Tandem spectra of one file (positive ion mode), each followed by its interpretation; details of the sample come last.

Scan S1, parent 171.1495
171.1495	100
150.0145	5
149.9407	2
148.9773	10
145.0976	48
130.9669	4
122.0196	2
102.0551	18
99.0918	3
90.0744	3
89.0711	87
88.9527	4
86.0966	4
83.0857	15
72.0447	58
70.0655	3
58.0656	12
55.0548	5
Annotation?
C9H19N2O+; most likely C9H18N2O as [M+H]+. No structure assigned. Confidence 0.98. Retention time: 2.7 min.
Peak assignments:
55.0548: C4H7+ loss of C5H12N2O
58.0656: C3H8N+ loss of C6H11NO
72.0447: C3H6NO+ loss of C6H13N
83.0857: C6H11+ loss of C3H8N2O
86.0966: C5H12N+ loss of C4H7NO
89.0711: C3H9N2O+ loss of C6H10
171.1495: C9H19N2O+ (precursor)
Chance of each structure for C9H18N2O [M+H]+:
3-Cyclohexyl-1,1-dimethylurea, CN(C)C(=O)NC1CCCCC1: 15%
other: 85%

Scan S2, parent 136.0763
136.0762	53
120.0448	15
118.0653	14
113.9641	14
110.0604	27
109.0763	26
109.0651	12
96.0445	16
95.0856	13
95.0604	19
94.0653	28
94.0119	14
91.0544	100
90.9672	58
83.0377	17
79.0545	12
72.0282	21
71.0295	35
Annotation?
Ion formula C8H10NO+; adduct and structure open. Confidence 0.94. Retention time: 2.7 min.
Peak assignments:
79.0545: C6H7+ loss of C2H3NO
91.0544: C7H7+ loss of CH3NO
94.0653: C6H8N+ loss of C2H2O
96.0445: C5H6NO+ loss of C3H4
109.0651: C7H9O+ loss of HCN
110.0604: C6H8NO+ loss of C2H2
118.0653: C8H8N+ loss of H2O
120.0448: C7H6NO+ loss of CH4
136.0762: C8H10NO+ (precursor)

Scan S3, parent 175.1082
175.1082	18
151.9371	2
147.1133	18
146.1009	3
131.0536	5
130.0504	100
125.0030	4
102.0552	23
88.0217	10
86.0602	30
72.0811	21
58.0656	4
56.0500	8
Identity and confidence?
Ion formula C7H15N2O3+; adduct and structure open. Class: Carboxylic acids and derivatives. Confidence 1.00. Retention time: 2.8 min.
Peak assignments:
56.0500: C3H6N+ loss of C4H9NO3
58.0656: C3H8N+ loss of C4H7NO3
72.0811: C4H10N+ loss of C3H5NO3
86.0602: C4H8NO+ loss of C3H7NO2
102.0552: C4H8NO2+ loss of C3H7NO
130.0504: C5H8NO3+ loss of C2H7N
147.1133: C6H15N2O2+ loss of CO
175.1082: C7H15N2O3+ (precursor)

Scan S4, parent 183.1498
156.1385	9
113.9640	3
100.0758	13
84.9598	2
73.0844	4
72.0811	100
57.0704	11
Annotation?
Ion formula C10H19N2O+; adduct and structure open. Confidence 1.00. Retention time: 2.8 min.
Peak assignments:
57.0704: C4H9+ loss of C6H10N2O
72.0811: C4H10N+ loss of C6H9NO
100.0758: C5H10NO+ loss of C5H9N
156.1385: C9H18NO+ loss of HCN

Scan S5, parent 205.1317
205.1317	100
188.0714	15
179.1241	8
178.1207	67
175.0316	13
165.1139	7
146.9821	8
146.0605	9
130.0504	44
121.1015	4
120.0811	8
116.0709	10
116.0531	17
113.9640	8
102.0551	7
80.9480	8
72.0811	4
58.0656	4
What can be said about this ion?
C10H18N2NaO+; most likely C10H18N2O as [M+Na]+. No structure assigned. This ion alone may not settle the call. Confidence 0.91. Retention time: 2.8 min.
Peak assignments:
58.0656: C3H8N+ loss of C7H10NNaO
72.0811: C4H10N+ loss of C6H8NNaO
120.0811: C8H10N+ loss of C2H8NNaO
121.1015: C9H13+ loss of CH5N2NaO
178.1207: C9H17NNaO+ loss of HCN
205.1317: C10H18N2NaO+ (precursor)

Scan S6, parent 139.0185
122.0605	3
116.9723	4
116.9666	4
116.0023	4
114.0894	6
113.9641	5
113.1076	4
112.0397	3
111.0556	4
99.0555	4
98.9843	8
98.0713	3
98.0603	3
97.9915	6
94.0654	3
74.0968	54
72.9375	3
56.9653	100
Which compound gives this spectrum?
No confident match or formula. Retention time: 3.0 min.

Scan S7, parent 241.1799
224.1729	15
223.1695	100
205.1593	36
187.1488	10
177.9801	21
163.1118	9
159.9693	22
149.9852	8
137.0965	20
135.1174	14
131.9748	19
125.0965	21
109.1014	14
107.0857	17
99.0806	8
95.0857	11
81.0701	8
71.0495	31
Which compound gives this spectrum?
Ion formula C14H25O3+; adduct and structure open. Confidence 0.99. Retention time: 3.2 min.
Peak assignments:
71.0495: C4H7O+ loss of C10H18O2
81.0701: C6H9+ loss of C8H16O3
95.0857: C7H11+ loss of C7H14O3
99.0806: C6H11O+ loss of C8H14O2
107.0857: C8H11+ loss of C6H14O3
109.1014: C8H13+ loss of C6H12O3
125.0965: C8H13O+ loss of C6H12O2
135.1174: C10H15+ loss of C4H10O3
137.0965: C9H13O+ loss of C5H12O2
163.1118: C11H15O+ loss of C3H10O2
187.1488: C14H19+ loss of 3 H2O
205.1593: C14H21O+ loss of 2 H2O
223.1695: C14H23O2+ loss of H2O

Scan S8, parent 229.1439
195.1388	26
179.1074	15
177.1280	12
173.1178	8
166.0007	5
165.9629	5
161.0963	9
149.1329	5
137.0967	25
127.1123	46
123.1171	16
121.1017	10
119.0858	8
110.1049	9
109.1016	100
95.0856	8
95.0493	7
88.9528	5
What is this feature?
C12H21O4+; most likely C12H20O4 as [M+H]+. No structure assigned. Class: Keto acids and derivatives. Confidence 0.94. Retention time: 3.3 min.
Peak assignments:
95.0493: C6H7O+ loss of C6H14O3
95.0856: C7H11+ loss of C5H10O4
109.1016: C8H13+ loss of C4H8O4
119.0858: C9H11+ loss of C3H10O4
121.1017: C9H13+ loss of C3H8O4
123.1171: C9H15+ loss of C3H6O4
127.1123: C8H15O+ loss of C4H6O3
137.0967: C9H13O+ loss of C3H8O3
149.1329: C11H17+ loss of CH4O4
161.0963: C11H13O+ loss of CH8O3
173.1178: C9H17O3+ loss of C3H4O
179.1074: C11H15O2+ loss of CH6O2

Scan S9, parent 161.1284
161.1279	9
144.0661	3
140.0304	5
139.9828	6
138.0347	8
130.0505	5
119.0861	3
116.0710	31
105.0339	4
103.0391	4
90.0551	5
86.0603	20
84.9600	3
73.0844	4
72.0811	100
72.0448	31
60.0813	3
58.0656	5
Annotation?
Ion formula C7H17N2O2+; adduct and structure open. Confidence 0.98. Retention time: 3.6 min.
Peak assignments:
58.0656: C3H8N+ loss of C4H9NO2
72.0448: C3H6NO+ loss of C4H11NO
72.0811: C4H10N+ loss of C3H7NO2
86.0603: C4H8NO+ loss of C3H9NO
90.0551: C3H8NO2+ loss of C4H9N
116.0710: C5H10NO2+ loss of C2H7N
161.1279: C7H17N2O2+ (precursor)

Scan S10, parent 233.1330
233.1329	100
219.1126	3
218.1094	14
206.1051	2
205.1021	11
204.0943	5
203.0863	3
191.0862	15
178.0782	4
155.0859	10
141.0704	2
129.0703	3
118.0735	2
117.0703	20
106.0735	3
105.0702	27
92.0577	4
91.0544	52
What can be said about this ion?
Ion formula C18H17+; adduct and structure open. Confidence 1.00. Retention time: 3.7 min.
Peak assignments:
91.0544: C7H7+ loss of C11H10
105.0702: C8H9+ loss of C10H8
117.0703: C9H9+ loss of C9H8
129.0703: C10H9+ loss of C8H8
155.0859: C12H11+ loss of C6H6
191.0862: C15H11+ loss of C3H6
203.0863: C16H11+ loss of C2H6
205.1021: C16H13+ loss of C2H4
218.1094: C17H14+•
233.1329: C18H17+ (precursor)

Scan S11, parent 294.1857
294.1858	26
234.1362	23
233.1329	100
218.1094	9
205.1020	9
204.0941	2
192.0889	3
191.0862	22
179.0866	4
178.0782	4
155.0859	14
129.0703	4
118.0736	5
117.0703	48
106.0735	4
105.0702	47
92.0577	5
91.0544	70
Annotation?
Ion formula C20H24NO+; adduct and structure open. Class: Dibenzocycloheptenes. Confidence 1.00. Retention time: 3.8 min.
Peak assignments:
91.0544: C7H7+
105.0702: C8H9+ loss of C12H15NO
117.0703: C9H9+ loss of C11H15NO
155.0859: C12H11+ loss of C8H13NO
179.0866: C14H11+ loss of C6H13NO
191.0862: C15H11+ loss of C5H13NO
205.1020: C16H13+ loss of C4H11NO
233.1329: C18H17+ loss of C2H7NO
294.1858: C20H24NO+ (precursor)

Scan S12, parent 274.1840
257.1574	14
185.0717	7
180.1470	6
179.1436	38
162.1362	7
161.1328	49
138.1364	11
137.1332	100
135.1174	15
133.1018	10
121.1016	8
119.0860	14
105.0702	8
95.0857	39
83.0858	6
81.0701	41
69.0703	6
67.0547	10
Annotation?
Ion formula C14H28NO2S+; adduct and structure open. Confidence 0.96. Retention time: 3.8 min.
Peak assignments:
67.0547: C5H7+
69.0703: C5H9+
81.0701: C6H9+ loss of C8H19NO2S
83.0858: C6H11+ loss of C8H17NO2S
95.0857: C7H11+ loss of C7H17NO2S
105.0702: C8H9+ loss of C6H19NO2S
119.0860: C9H11+ loss of C5H17NO2S
121.1016: C9H13+ loss of C5H15NO2S
133.1018: C10H13+ loss of C4H15NO2S
135.1174: C10H15+ loss of C4H13NO2S
137.1332: C10H17+ loss of C4H11NO2S
161.1328: C12H17+ loss of C2H11NO2S
179.1436: C12H19O+ loss of C2H9NOS
257.1574: C14H25O2S+ loss of NH3

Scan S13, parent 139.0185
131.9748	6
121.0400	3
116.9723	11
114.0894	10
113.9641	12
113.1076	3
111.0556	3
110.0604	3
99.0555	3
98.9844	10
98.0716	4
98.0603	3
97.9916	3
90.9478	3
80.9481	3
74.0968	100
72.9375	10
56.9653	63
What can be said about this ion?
No confident match or formula. Retention time: 4.0 min.

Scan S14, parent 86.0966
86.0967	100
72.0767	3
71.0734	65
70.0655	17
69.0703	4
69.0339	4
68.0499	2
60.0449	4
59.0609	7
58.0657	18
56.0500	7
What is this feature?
C5H12N+; most likely C5H11N as [M+H]+. No structure assigned. Confidence 0.97. Retention time: 4.0 min.
Peak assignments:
56.0500: C3H6N+ loss of C2H6
58.0657: C3H8N+ loss of C2H4
69.0703: C5H9+ loss of NH3
70.0655: C4H8N+ loss of CH4
86.0967: C5H12N+ (precursor)

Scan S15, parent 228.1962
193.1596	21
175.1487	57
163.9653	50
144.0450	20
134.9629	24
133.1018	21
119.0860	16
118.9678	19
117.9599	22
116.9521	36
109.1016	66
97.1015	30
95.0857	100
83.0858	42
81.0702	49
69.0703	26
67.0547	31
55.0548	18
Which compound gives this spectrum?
Ion formula C13H26NO2+; adduct and structure open. Confidence 0.99. Retention time: 4.0 min.
Peak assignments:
55.0548: C4H7+ loss of C9H19NO2
67.0547: C5H7+ loss of C8H19NO2
69.0703: C5H9+ loss of C8H17NO2
81.0702: C6H9+ loss of C7H17NO2
83.0858: C6H11+ loss of C7H15NO2
95.0857: C7H11+ loss of C6H15NO2
97.1015: C7H13+ loss of C6H13NO2
109.1016: C8H13+ loss of C5H13NO2
119.0860: C9H11+ loss of C4H15NO2
133.1018: C10H13+ loss of C3H13NO2
175.1487: C13H19+ loss of 2 H2O + NH3
193.1596: C13H21O+ loss of H2O + NH3

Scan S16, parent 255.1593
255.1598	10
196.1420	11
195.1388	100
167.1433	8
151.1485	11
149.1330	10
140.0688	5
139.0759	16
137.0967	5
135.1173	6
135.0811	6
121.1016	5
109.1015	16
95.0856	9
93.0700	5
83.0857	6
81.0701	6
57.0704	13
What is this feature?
Ion formula C14H23O4+; adduct and structure open. Confidence 0.99. Retention time: 4.1 min.
Peak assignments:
57.0704: C4H9+ loss of C10H14O4
81.0701: C6H9+ loss of C8H14O4
83.0857: C6H11+ loss of C8H12O4
93.0700: C7H9+ loss of C7H14O4
95.0856: C7H11+ loss of C7H12O4
109.1015: C8H13+ loss of C6H10O4
121.1016: C9H13+ loss of C5H10O4
135.0811: C9H11O+ loss of C5H12O3
135.1173: C10H15+ loss of C4H8O4
137.0967: C9H13O+ loss of C5H10O3
139.0759: C8H11O2+ loss of C6H12O2
149.1330: C11H17+ loss of C3H6O4
151.1485: C11H19+ loss of C3H4O4
167.1433: C11H19O+ loss of C3H4O3
195.1388: C12H19O2+ loss of C2H4O2
255.1598: C14H23O4+ (precursor)

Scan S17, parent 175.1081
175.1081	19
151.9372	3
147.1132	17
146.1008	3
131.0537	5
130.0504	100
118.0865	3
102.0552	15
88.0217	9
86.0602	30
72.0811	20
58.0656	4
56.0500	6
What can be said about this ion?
Ion formula C7H15N2O3+; adduct and structure open. Class: Carboxylic acids and derivatives. Confidence 1.00. Retention time: 4.2 min.
Peak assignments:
56.0500: C3H6N+ loss of C4H9NO3
58.0656: C3H8N+ loss of C4H7NO3
72.0811: C4H10N+ loss of C3H5NO3
86.0602: C4H8NO+ loss of C3H7NO2
102.0552: C4H8NO2+ loss of C3H7NO
130.0504: C5H8NO3+ loss of C2H7N
147.1132: C6H15N2O2+ loss of CO
175.1081: C7H15N2O3+ (precursor)

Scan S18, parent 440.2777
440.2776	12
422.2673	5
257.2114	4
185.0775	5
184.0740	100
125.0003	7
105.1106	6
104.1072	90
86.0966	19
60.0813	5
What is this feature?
lysophosphatidylcholine; LPC 12:0; C20H42NO7P; [M+H]+. Branching and the place of the chain on the backbone are not determined. Retention time: 4.3 min.
Peak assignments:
60.0813: C3H10N+
86.0966: C5H12N+
104.1072: C5H14NO+
125.0003: C2H6O4P+
184.0740: C5H15NO4P+
422.2673: C20H41NO6P+ loss of H2O
440.2776: C20H43NO7P+ (precursor)

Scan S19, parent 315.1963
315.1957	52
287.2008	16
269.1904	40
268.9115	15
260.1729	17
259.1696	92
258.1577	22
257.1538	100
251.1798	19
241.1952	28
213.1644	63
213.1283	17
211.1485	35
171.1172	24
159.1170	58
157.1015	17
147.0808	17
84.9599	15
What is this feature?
Ion formula C20H27O3+; adduct and structure open. Confidence 1.00. Retention time: 4.3 min.
Peak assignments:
147.0808: C10H11O+ loss of C10H16O2
157.1015: C12H13+ loss of C8H14O3
159.1170: C12H15+ loss of C8H12O3
171.1172: C13H15+ loss of C7H12O3
211.1485: C16H19+ loss of C4H8O3
213.1283: C15H17O+ loss of C5H10O2
213.1644: C16H21+ loss of C4H6O3
241.1952: C18H25+ loss of C2H2O3
251.1798: C19H23+ loss of CH2O2 + H2O
257.1538: C17H21O2+ loss of C3H6O
259.1696: C17H23O2+ loss of C3H4O
269.1904: C19H25O+ loss of CH2O2
287.2008: C19H27O2+ loss of CO
315.1957: C20H27O3+ (precursor)

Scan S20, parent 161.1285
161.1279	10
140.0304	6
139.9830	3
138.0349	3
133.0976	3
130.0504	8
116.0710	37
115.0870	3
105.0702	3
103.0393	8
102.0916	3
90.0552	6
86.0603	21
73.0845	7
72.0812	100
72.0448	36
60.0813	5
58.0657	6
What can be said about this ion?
Ion formula C7H17N2O2+; adduct and structure open. Confidence 0.98. Retention time: 4.3 min.
Peak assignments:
58.0657: C3H8N+ loss of C4H9NO2
60.0813: C3H10N+ loss of C4H7NO2
72.0448: C3H6NO+ loss of C4H11NO
72.0812: C4H10N+ loss of C3H7NO2
86.0603: C4H8NO+ loss of C3H9NO
90.0552: C3H8NO2+ loss of C4H9N
116.0710: C5H10NO2+ loss of C2H7N
161.1279: C7H17N2O2+ (precursor)

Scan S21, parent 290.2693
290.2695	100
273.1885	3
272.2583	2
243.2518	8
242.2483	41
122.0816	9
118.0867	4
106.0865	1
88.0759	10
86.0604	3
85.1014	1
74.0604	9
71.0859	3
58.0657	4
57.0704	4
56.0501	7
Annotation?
Ion formula C16H36NO3+; adduct and structure open. Class: Organonitrogen compounds. Confidence 0.99. Retention time: 4.3 min.
Peak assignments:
56.0501: C3H6N+
57.0704: C4H9+
58.0657: C3H8N+
71.0859: C5H11+
74.0604: C3H8NO+
86.0604: C4H8NO+
88.0759: C4H10NO+
118.0867: C5H12NO2+ loss of C11H24O
122.0816: C4H12NO3+ loss of C12H24
242.2483: C15H32NO+ loss of CH4O2
272.2583: C16H34NO2+ loss of H2O
290.2695: C16H36NO3+ (precursor)

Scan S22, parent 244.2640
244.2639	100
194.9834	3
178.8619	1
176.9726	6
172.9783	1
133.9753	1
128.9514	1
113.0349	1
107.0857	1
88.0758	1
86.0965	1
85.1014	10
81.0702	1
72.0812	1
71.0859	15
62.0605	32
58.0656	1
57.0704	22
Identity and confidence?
C15H34NO+; most likely C15H33NO as [M+H]+. No structure assigned. Confidence 0.97. Retention time: 4.4 min.
Peak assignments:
57.0704: C4H9+ loss of C11H25NO
62.0605: C2H8NO+ loss of C13H26
71.0859: C5H11+ loss of C10H23NO
81.0702: C6H9+ loss of C9H25NO
85.1014: C6H13+ loss of C9H21NO
244.2639: C15H34NO+ (precursor)
Chance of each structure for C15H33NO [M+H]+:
2-(tridecan-2-ylamino)ethanol, CCCCCCCCCCCC(C)NCCO: 15%
other: 85%

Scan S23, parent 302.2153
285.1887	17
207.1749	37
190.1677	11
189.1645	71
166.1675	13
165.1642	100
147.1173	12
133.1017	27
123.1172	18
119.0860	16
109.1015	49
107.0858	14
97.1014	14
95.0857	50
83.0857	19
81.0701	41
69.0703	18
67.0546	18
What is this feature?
Best ion formula, uncertain: C16H32NO2S+. Confidence 0.81. Retention time: 4.4 min.
Peak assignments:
67.0546: C5H7+
69.0703: C5H9+
81.0701: C6H9+
83.0857: C6H11+
95.0857: C7H11+
97.1014: C7H13+
107.0858: C8H11+ loss of C8H21NO2S
109.1015: C8H13+ loss of C8H19NO2S
119.0860: C9H11+ loss of C7H21NO2S
123.1172: C9H15+ loss of C7H17NO2S
133.1017: C10H13+ loss of C6H19NO2S
147.1173: C11H15+ loss of C5H17NO2S
165.1642: C12H21+ loss of C4H11NO2S
189.1645: C14H21+ loss of C2H11NO2S
207.1749: C14H23O+ loss of C2H9NOS
285.1887: C16H29O2S+ loss of NH3

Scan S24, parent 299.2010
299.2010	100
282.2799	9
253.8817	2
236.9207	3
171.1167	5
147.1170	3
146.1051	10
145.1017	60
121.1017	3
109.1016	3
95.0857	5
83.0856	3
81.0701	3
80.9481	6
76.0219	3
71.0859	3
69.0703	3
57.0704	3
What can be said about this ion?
Ion formula C20H27O2+; adduct and structure open. Confidence 0.95. Retention time: 4.6 min.
Peak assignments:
57.0704: C4H9+
69.0703: C5H9+
71.0859: C5H11+
81.0701: C6H9+
83.0856: C6H11+
95.0857: C7H11+
109.1016: C8H13+ loss of C12H14O2
121.1017: C9H13+ loss of C11H14O2
145.1017: C11H13+ loss of C9H14O2
147.1170: C11H15+ loss of C9H12O2
171.1167: C13H15+ loss of C7H12O2
299.2010: C20H27O2+ (precursor)

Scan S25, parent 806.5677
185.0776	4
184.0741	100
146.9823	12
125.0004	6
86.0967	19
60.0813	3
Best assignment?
[M+H]+ of PC 38:6, C46H80NO8P. Confidence 0.97. Retention time: 4.7 min.
Peak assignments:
86.0967: C5H12N+
125.0004: C2H6O4P+
184.0741: C5H15NO4P+

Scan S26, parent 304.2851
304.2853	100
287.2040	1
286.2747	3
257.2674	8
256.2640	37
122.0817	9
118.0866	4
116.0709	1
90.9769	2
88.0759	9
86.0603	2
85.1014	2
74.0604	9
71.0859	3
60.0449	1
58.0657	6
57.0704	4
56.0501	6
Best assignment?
Ion formula C17H38NO3+; adduct and structure open. Class: Organonitrogen compounds. Confidence 0.98. Retention time: 4.7 min.
Peak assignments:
56.0501: C3H6N+
57.0704: C4H9+
58.0657: C3H8N+
71.0859: C5H11+
74.0604: C3H8NO+
85.1014: C6H13+
86.0603: C4H8NO+
88.0759: C4H10NO+
118.0866: C5H12NO2+ loss of C12H26O
122.0817: C4H12NO3+ loss of C13H26
256.2640: C16H34NO+ loss of CH4O2
286.2747: C17H36NO2+ loss of H2O
304.2853: C17H38NO3+ (precursor)

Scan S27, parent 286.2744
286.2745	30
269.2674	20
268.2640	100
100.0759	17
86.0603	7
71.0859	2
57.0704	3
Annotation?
C17H36NO2+; most likely C17H35NO2 as [M+H]+. No structure assigned. Confidence 0.89. Retention time: 4.7 min.
Peak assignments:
86.0603: C4H8NO+
100.0759: C5H10NO+ loss of C12H26O
268.2640: C17H34NO+ loss of H2O
286.2745: C17H36NO2+ (precursor)

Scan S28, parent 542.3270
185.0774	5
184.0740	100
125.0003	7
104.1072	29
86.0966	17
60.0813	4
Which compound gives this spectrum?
[M+H]+ of LPC 20:5, C28H48NO7P (rule-based lipid annotation). Retention time: 4.9 min.
Peak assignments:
86.0966: C5H12N+
104.1072: C5H14NO+
125.0003: C2H6O4P+
184.0740: C5H15NO4P+

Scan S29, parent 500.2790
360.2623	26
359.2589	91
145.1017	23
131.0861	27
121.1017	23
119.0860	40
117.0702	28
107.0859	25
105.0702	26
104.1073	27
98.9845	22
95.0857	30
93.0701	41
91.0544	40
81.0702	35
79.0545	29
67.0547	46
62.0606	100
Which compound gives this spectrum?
Ion formula C25H43NO7P+; adduct and structure open. Class: Glycerophospholipids. Confidence 1.00. Retention time: 4.9 min.
Peak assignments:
62.0606: C2H8NO+
67.0547: C5H7+
79.0545: C6H7+
81.0702: C6H9+
91.0544: C7H7+
93.0701: C7H9+
95.0857: C7H11+
98.9845: H4O4P+
104.1073: C5H14NO+
105.0702: C8H9+
107.0859: C8H11+
117.0702: C9H9+
119.0860: C9H11+
121.1017: C9H13+
131.0861: C10H11+
145.1017: C11H13+
359.2589: C23H35O3+ loss of C2H8NO4P

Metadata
Organism or sample type: Mus musculus
Mass spectrometer: Q Exactive
Preparation in this study: Blood plasma untargeted LC-MS/MS on a Q Exactive.
Run details: time: 10 weeks; material: blood plasma
Project: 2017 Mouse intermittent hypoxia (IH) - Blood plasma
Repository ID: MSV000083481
